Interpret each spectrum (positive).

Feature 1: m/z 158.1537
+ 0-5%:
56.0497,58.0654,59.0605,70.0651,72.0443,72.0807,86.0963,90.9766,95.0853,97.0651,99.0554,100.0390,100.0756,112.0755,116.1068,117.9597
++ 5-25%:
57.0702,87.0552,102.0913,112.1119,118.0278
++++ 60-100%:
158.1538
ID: Ion C9H20NO+, likely [M+H]+ of C9H19NO; structure open. Estimated probability 0.95. RT 579 s.

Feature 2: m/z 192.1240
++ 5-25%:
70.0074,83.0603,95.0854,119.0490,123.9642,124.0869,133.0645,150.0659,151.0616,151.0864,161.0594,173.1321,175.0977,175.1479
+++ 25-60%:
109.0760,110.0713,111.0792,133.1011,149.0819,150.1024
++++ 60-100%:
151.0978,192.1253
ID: Ion formula C9H14N5+; adduct and structure open. Estimated probability 0.99. RT 583 s.

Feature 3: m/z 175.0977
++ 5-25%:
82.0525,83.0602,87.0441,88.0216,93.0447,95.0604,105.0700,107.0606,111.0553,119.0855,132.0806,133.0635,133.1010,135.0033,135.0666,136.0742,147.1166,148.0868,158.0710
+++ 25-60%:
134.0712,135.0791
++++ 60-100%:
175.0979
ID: Ion formula C9H11N4+; adduct and structure open. Estimated probability 0.99. RT 579 s.

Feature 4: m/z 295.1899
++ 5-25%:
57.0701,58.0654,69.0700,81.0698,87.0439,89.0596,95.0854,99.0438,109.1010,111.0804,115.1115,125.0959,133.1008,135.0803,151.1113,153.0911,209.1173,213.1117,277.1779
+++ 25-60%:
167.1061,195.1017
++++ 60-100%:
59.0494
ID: Main product ions: 209.1173 C12H17O3+, 195.1017 C11H15O3+, 167.1061 C10H15O2+, 151.1113 C10H15O+, 87.0439 C4H7O2+, 59.0494 C3H7O+. Ion formula C17H27O4+; adduct and structure open. Estimated probability 0.99. RT 578 s.

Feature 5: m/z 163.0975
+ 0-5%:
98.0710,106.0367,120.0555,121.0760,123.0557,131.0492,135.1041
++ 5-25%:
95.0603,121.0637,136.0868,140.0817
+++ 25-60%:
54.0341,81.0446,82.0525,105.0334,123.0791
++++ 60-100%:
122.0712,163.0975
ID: Ion formula C8H11N4+; adduct and structure open. Estimated probability 1.00. RT 582 s.

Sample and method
MS platform: Q Exactive
Sample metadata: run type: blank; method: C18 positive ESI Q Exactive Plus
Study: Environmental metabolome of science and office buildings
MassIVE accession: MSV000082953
